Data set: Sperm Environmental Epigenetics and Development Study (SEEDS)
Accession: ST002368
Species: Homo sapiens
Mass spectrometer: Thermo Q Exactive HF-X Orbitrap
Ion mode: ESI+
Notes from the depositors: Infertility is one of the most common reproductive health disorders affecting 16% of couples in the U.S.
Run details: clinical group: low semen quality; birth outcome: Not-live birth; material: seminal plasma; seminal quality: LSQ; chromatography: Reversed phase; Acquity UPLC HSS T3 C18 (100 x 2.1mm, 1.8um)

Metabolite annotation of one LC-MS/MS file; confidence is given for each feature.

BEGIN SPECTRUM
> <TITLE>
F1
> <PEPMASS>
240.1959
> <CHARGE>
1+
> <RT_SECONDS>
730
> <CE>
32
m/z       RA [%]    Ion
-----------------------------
55.0548   6         C4H7+
66.9280   6
67.0548   16        C5H7+
79.0550   10        C6H7+
81.0701   59        C6H9+
83.0858   14        C6H11+
93.0705   20        C7H9+
95.0857   100       C7H11+
96.9402   7
102.9479  7
104.9639  8
105.0340  23        C7H5O+
107.0854  15        C8H11+
109.1012  32        C8H13+
121.1003  34        C9H13+
123.0802  10        C8H11O+
131.0861  8         C10H11+
135.1181  14
145.1027  9
159.1184  7
177.1645  17        C13H21+ loss of CH5NO2
181.9185  25
187.1487  28        C14H19+ loss of 2 H2O + NH3
205.1600  12
223.1687  43        C14H23O2+ loss of NH3
226.0461  19
229.0001  7
END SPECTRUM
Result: Composition C14H26NO2+; not identified further. Confidence 0.99.

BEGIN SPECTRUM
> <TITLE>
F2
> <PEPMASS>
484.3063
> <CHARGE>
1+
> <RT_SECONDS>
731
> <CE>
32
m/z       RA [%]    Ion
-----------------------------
71.0855   2         C5H11+
77.0099   1
92.0775   1
99.0800   1         C6H11O+
101.0599  1         C5H9O2+
105.0703  2         C8H9+
106.0650  1         C7H8N+
107.0480  1
117.0694  1         C9H9+
120.0809  3         C8H10N+
121.0679  1
121.0838  1
142.9619  1
159.1157  1
236.1643  1         C14H22NO2+
294.1697  1         C16H24NO4+
319.2319  1
324.1957  3         C21H26NO2+
338.2143  1
370.2046  1
384.2169  2         C23H30NO4+
420.2870  1
438.3007  14        C28H40NO3+ loss of CH2O2
466.2937  2
484.3062  100       C29H42NO5+ (precursor)
END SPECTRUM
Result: Composition C29H42NO5+; not identified further. Confidence 0.99.

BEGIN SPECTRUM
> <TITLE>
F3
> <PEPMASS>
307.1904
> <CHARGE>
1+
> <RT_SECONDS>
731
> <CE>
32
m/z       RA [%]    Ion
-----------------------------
55.0544   4         C4H7+
71.0857   20        C5H11+
91.0545   9         C7H7+
99.0807   21        C6H11O+
105.0703  7         C8H9+
117.0700  15        C9H9+
119.0856  19        C9H11+
129.0702  26        C10H9+
131.0857  42        C10H11+
133.0637  6
141.0703  5         C11H9+
143.0858  15        C11H11+
145.0651  7         C10H9O+
145.1016  12        C11H13+
147.0805  22        C10H11O+
151.1121  29        C10H15O+
155.0865  10        C12H11+
157.0676  5
159.0818  7
161.0611  5
163.1132  8
169.1024  11
173.0611  5
173.0971  23        C12H13O+
175.0763  15        C11H11O2+
187.0766  11
203.1426  7         C14H19O+
225.1640  10        C17H21+ loss of CH6O4
229.1578  10
243.1747  54        C17H23O+ loss of CH2O2 + H2O
247.1669  9
253.1594  5         C18H21O+ loss of 3 H2O
261.1848  38        C17H25O2+ loss of CH2O2
271.1694  100       C18H23O2+ loss of 2 H2O
289.1791  34        C18H25O3+ loss of H2O
307.1898  11        C18H27O4+ (precursor)
END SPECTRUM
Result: Composition C18H27O4+; not identified further. Confidence 1.00.

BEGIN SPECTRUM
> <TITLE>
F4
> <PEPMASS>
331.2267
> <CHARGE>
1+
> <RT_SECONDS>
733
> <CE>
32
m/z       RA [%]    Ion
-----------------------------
85.0283   26        C4H5O2+
105.0694  10        C8H9+
129.0699  14        C10H9+
131.0857  14        C10H11+
143.0855  10        C11H11+
145.1016  12        C11H13+
147.0804  18        C10H11O+
155.0854  15        C12H11+
157.1011  13        C12H13+
159.0803  8         C11H11O+
161.0975  10
161.1304  9
169.1011  19        C13H13+
171.1164  16        C13H15+
173.0968  15        C12H13O+
173.1331  10        C13H17+
183.1164  15        C14H15+
185.0973  8         C13H13O+
187.1123  11        C13H15O+
197.1338  10
199.1123  8         C14H15O+
201.0911  10        C13H13O2+
201.1285  8         C14H17O+
215.1443  14
223.0063  13
227.1798  25        C17H23+
239.1814  15
245.1900  39        C17H25O+ loss of C4H6O2
253.1969  15
257.1910  13        C18H25O+ loss of C3H6O2
263.1787  8
271.2068  23        C19H27O+ loss of C2H4O2
281.1902  33        C20H25O+ loss of CH6O2
299.2003  93        C20H27O2+ loss of CH4O
313.2212  17
331.2275  100       C21H31O3+ (precursor)
END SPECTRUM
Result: Composition C21H31O3+; not identified further. Confidence 1.00.

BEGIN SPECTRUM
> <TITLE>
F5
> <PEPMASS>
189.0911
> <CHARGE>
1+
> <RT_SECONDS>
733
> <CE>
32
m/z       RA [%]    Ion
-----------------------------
55.0183   4         C3H3O+
67.0542   9         C5H7+
79.0545   3         C6H7+
84.9597   4
91.0545   10        C7H7+ loss of C5H6O2
93.0701   1         C7H9+ loss of C5H4O2
95.0492   15        C6H7O+ loss of C6H6O
105.0339  2         C7H5O+ loss of C5H8O
105.0700  10        C8H9+ loss of C4H4O2
107.0493  29        C7H7O+ loss of C5H6O
109.0284  2         C6H5O2+ loss of C6H8
115.0546  2         C9H7+ loss of C3H6O2
117.0700  5         C9H9+ loss of C3H4O2
119.0500  3         C8H7O+ loss of C4H6O
119.0859  12        C9H11+ loss of C3H2O2
121.0286  7         C7H5O2+ loss of C5H8
121.0649  2         C8H9O+ loss of C4H4O
124.9297  5
128.0626  6         C10H8+•
129.0704  7         C10H9+ loss of C2H4O2
131.0510  1
131.0859  2         C10H11+ loss of C2H2O2
133.0653  10        C9H9O+ loss of C3H4O
133.1009  9         C10H13+ loss of C2O2
142.9404  2
143.0856  18        C11H11+ loss of CH2O2
145.0647  12        C10H9O+ loss of C2H4O
145.1027  2
147.0807  17        C10H11O+ loss of C2H2O
147.1171  2
153.0710  2         C12H9+ loss of 2 H2O
161.0964  32        C11H13O+ loss of CO
161.1283  1
171.0809  26        C12H11O+ loss of H2O
171.1160  3
189.0918  100       C12H13O2+ (precursor)
END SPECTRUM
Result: Composition C12H13O2+; not identified further. Confidence 1.00.

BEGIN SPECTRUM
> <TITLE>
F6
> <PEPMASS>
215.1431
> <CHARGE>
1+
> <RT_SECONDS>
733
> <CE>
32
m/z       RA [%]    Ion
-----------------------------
57.0701   1
91.0545   3         C7H7+
93.0696   1
105.0698  2
107.0494  1
117.0700  7         C9H9+ loss of C6H10O
119.0860  1
129.0700  5         C10H9+ loss of C5H10O
131.0501  8         C9H7O+ loss of C6H12
131.0854  12        C10H11+ loss of C5H8O
133.0645  2
133.1019  2
141.0698  4         C11H9+ loss of C4H10O
143.0851  3         C11H11+ loss of C4H8O
144.0569  2
145.0647  17        C10H9O+ loss of C5H10
145.1011  6         C11H13+ loss of C4H6O
147.0802  2
155.0852  7         C12H11+ loss of C3H8O
158.0738  2
159.0806  59        C11H11O+ loss of C4H8
159.1124  3
168.9252  2
169.1012  10        C13H13+ loss of C2H6O
171.0811  2
171.1165  4         C13H15+ loss of C2H4O
173.0604  1
173.0960  12        C12H13O+ loss of C3H6
173.1324  4         C13H17+ loss of C2H2O
182.9407  2
185.0963  2
187.1112  5         C13H15O+ loss of C2H4
187.1483  5         C14H19+ loss of CO
197.0958  7
197.1326  5         C15H17+ loss of H2O
215.1428  100       C15H19O+ (precursor)
END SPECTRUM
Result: Composition C15H19O+; not identified further. May be an in-source fragment. Confidence 1.00.

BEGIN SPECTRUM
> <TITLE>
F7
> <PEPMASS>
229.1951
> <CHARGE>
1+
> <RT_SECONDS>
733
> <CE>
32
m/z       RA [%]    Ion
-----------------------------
57.0702   3         C4H9+
67.0545   3         C5H7+
79.0543   2         C6H7+
81.0699   4         C6H9+
91.0541   5         C7H7+
93.0695   3         C7H9+
95.0857   4         C7H11+
105.0703  5         C8H9+
107.0860  2         C8H11+
109.1012  2         C8H13+
117.0698  11        C9H9+
119.0859  4         C9H11+
129.0701  2         C10H9+
131.0858  26        C10H11+ loss of C7H14
133.1006  3         C10H13+ loss of C7H12
143.0851  4         C11H11+ loss of C6H14
145.0657  4
145.1013  31        C11H13+ loss of C6H12
147.1152  4
155.0855  3
157.1026  2
159.0820  4
159.1177  22        C12H15+ loss of C5H10
161.1328  2         C12H17+ loss of C5H8
169.1012  13
173.0975  3
173.1320  14        C13H17+ loss of C4H8
182.9416  2
183.1169  8
185.0970  2
187.1492  4         C14H19+ loss of C3H6
196.9575  3
201.1279  3
201.1652  3
211.1107  9
229.1968  100       C17H25+ (precursor)
END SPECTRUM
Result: Composition C17H25+; not identified further. Confidence 1.00.

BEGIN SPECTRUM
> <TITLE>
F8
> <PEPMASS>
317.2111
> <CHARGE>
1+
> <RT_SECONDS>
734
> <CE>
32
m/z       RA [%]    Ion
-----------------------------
67.0546   6         C5H7+
81.0700   7         C6H9+
109.1023  6
117.0695  7         C9H9+
119.0841  6
129.0698  7         C10H9+
131.0855  11        C10H11+
133.1011  8         C10H13+
145.1014  8         C11H13+
147.0819  9
147.1156  7
155.0853  9         C12H11+
157.0999  9
159.0808  10        C11H11O+
169.1007  12        C13H13+
171.1164  7         C13H15+
173.0954  7         C12H13O+
173.1300  6
183.1169  8         C14H15+
185.0958  7         C13H13O+
187.1116  7         C13H15O+
201.0897  7
201.1277  11        C14H17O+
203.1054  6
203.1448  6
211.1119  8
215.1032  7
215.1435  15        C15H19O+
253.1941  8
255.1743  12        C18H23O+ loss of C2H6O2
257.1928  8
271.2014  18
273.1829  12
281.1905  29        C20H25O+ loss of 2 H2O
299.2007  80        C20H27O2+ loss of H2O
317.2111  100       C20H29O3+ (precursor)
END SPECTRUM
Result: Composition C20H29O3+; not identified further. May be an in-source fragment. Confidence 1.00.

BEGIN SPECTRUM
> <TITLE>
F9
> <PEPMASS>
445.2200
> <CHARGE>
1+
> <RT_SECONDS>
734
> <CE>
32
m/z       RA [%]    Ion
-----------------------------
100.9446  1
185.0101  1
248.1452  1
265.0756  1
319.1242  1
371.1325  1
383.2194  4         C22H32NaO4+ loss of CH2O3
389.1409  1
391.1376  1
399.2129  4
401.2299  13        C22H34NaO5+ loss of CO2
427.2089  11        C23H32NaO6+ loss of H2O
445.2195  100       C23H34NaO7+ (precursor)
END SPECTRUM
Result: Likely formula C23H34O7 ([M+Na]+, ion C23H34NaO7+). Confidence 0.92.

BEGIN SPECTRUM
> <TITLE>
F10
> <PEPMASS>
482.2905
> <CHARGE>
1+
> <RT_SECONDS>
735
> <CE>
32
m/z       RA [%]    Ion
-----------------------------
71.0855   1         C5H11+
91.0540   2         C7H7+
99.0798   1         C6H11O+
105.0693  2         C8H9+
107.0731  1
108.0805  1         C7H10N+
120.0809  1         C8H10N+
131.0842  1
132.0813  1         C9H10N+
143.0859  1         C11H11+
150.0554  1         C8H8NO2+
164.0713  1         C9H10NO2+
185.0956  1         C13H13O+
196.1124  2         C14H14N+
210.1281  4         C15H16N+
218.1561  1
232.1324  1
234.1484  2         C14H20NO2+
236.1440  1         C17H18N+
242.1162  4
255.1267  2
256.1337  10        C16H18NO2+
291.8044  1
303.8062  1
307.8029  1
310.2135  1
336.1946  2
368.1953  1
382.2010  6         C23H28NO4+
418.2703  1
419.8529  1
436.2851  6         C28H38NO3+ loss of CH2O2
449.9013  1
464.2823  4
467.8971  1
482.2899  100       C29H40NO5+ (precursor)
END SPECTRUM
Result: Composition C29H40NO5+; not identified further. Confidence 0.98.

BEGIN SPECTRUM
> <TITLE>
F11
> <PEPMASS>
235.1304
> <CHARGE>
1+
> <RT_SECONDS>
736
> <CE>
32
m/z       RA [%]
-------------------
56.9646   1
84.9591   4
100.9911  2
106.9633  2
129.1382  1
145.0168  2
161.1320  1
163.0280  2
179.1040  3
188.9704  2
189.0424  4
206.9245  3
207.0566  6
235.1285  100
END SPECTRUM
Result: Unknown.

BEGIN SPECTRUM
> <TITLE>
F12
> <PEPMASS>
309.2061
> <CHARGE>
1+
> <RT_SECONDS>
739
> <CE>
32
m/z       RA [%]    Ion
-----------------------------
71.0857   10        C5H11+
91.0543   10        C7H7+
99.0804   12        C6H11O+
105.0701  4
107.0857  2
117.0701  4         C9H9+
119.0859  7         C9H11+
121.1013  3
127.1113  2
129.0698  5         C10H9+
131.0858  100       C10H11+
133.1012  9         C10H13+
135.0441  5         C8H7O2+
143.0853  6         C11H11+
145.1013  3
147.1179  9         C11H15+
149.0964  32        C10H13O+
151.1120  3
157.1024  7
159.0812  3
165.0916  5         C10H13O2+
171.1160  11
175.1118  5         C12H15O+
177.0913  83        C11H13O2+
185.1328  3
189.0919  3
190.8721  3
208.8842  3
217.1228  6
227.1793  23        C17H23+ loss of CH6O4
245.1905  21        C17H25O+ loss of CH2O2 + H2O
255.1766  3
273.1848  61        C18H25O2+ loss of 2 H2O
273.2531  2
291.1969  15
309.2099  12        C18H29O4+ (precursor)
END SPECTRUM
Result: Composition C18H29O4+; not identified further. Confidence 0.99.

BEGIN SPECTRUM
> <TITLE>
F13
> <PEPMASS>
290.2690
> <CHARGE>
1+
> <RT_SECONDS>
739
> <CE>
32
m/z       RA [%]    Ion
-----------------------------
56.0498   3         C3H6N+
57.0701   2         C4H9+
58.0654   2         C3H8N+
60.0446   1
71.0856   2         C5H11+
74.0600   4         C3H8NO+
85.1010   1
86.0599   1
88.0757   7         C4H10NO+
118.0862  3         C5H12NO2+
122.0812  6         C4H12NO3+
131.0855  3
149.0966  1
177.0913  2
227.1797  1
242.2477  32        C15H32NO+ loss of CH4O2
245.1903  1
272.2581  1         C16H34NO2+ loss of H2O
273.1846  2
290.2684  100       C16H36NO3+ (precursor)
END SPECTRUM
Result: Composition C16H36NO3+; not identified further. Confidence 0.99.

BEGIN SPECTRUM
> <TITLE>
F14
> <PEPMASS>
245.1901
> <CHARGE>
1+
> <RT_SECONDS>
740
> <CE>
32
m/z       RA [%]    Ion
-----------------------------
71.0856   8         C5H11+
84.9598   6
91.0545   7         C7H7+
99.0805   13        C6H11O+
105.0702  6         C8H9+
117.0698  6         C9H9+
119.0852  5         C9H11+
129.0702  11        C10H9+
131.0858  100       C10H11+
133.1016  5         C10H13+
143.0858  12        C11H11+
145.1014  5         C11H13+
147.0811  6         C10H11O+ loss of C7H14
147.1183  5
157.1017  11        C12H13+ loss of C5H12O
161.0962  8         C11H13O+ loss of C6H12
161.1319  6         C12H17+ loss of C5H8O
171.1181  6
175.1122  6         C12H15O+ loss of C5H10
183.9122  32
185.1336  3
185.9272  3
199.9452  8
201.0247  7
201.9233  8
202.8739  4
203.8811  5
203.9405  4
213.9596  7
217.9544  15
218.8666  9
220.8847  7
227.1801  16        C17H23+ loss of H2O
231.0380  8
231.9701  5
245.1910  100       C17H25O+ (precursor)
END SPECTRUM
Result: Composition C17H25O+; not identified further. Confidence 0.99.

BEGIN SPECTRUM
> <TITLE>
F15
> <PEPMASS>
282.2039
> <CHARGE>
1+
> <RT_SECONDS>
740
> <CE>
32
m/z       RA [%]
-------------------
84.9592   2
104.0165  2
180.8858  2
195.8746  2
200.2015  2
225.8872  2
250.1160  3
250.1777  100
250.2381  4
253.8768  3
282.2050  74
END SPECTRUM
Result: Unassigned.

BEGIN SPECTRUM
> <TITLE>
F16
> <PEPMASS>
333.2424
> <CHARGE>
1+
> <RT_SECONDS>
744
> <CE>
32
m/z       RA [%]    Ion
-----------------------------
55.0545   7         C4H7+
67.0544   12        C5H7+
69.0700   9         C5H9+
81.0699   9         C6H9+
91.0542   7         C7H7+
93.0700   10        C7H9+
95.0857   8         C7H11+
98.9842   15
105.0699  14        C8H9+
109.1011  8         C8H13+
117.0698  13        C9H9+
119.0856  9         C9H11+
121.0653  7         C8H9O+
129.0703  10        C10H9+
131.0856  23        C10H11+
133.0651  7         C9H9O+
133.1011  7         C10H13+
143.0853  9         C11H11+
145.1014  14        C11H13+
147.0807  9         C10H11O+
147.1172  8         C11H15+
157.1013  8         C12H13+
159.1172  11        C12H15+
161.1326  8         C12H17+
171.1171  8         C13H15+
173.1320  16        C13H17+
185.0964  7
185.1329  13        C14H17+
187.1486  9         C14H19+
203.1435  13        C14H19O+
273.2221  13        C19H29O+ loss of C2H4O2
283.2055  17        C20H27O+ loss of CH6O2
297.1843  8
301.2160  100       C20H29O2+ loss of CH4O
315.1904  13
333.2445  78        C21H33O3+ (precursor)
END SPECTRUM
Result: Level 3: related to the [M+H-H2O]+ ion of Prostaglandin A1, CCCCCC(O)C=CC1C=CC(=O)C1CCCCCCC(=O)O, with +CH2 (+14.0157 Da). That gives C21H33O3+. Reads as one more CH2 (methylated form or homolog). Treat the relationship as a lead only.

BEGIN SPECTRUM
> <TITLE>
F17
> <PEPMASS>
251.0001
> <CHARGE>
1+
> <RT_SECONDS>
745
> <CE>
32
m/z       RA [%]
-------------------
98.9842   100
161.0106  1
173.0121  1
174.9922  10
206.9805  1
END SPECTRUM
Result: Likely formula C6H13Cl2O4P ([M+H]+, ion C6H14Cl2O4P+). Likely class: Organic phosphoric acids and derivatives. Confidence 0.95.
Possible structures for C6H13Cl2O4P [M+H]+ (probability): Bis-(1-chloro-2-propyl) phosphate, CC(CCl)OP(=O)(O)OC(C)CCl (48%); something else (52%)

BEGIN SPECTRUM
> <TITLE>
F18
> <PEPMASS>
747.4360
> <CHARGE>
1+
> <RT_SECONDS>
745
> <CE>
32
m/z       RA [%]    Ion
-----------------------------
165.0227  1
185.0484  1
223.0635  3
241.0751  4
243.0844  1
249.0775  2
253.2620  1
267.0890  6         C11H12FN4O3+
285.0997  2
301.1457  1
302.7662  1
305.1833  6
313.1481  5         C14H19F2N4O2+
323.1880  1
331.0710  2
331.1576  35
331.2472  2
339.1638  6         C16H21F2N4O2+
349.1689  11
357.1739  13        C16H23F2N4O3+
363.1879  1
375.1853  37
393.1953  100
393.2860  1
407.2163  2
411.2056  49
425.2242  5
667.3914  1
685.3975  2
711.3972  1
725.0026  1
729.4254  9         C37H55F2N8O5+ loss of H2O
747.4373  16        C37H57F2N8O6+ (precursor)
END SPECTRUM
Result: C37H57F2N8O6+ fits the precursor and fragments; [M+H]+ of C37H56F2N8O6. Structure not assigned.
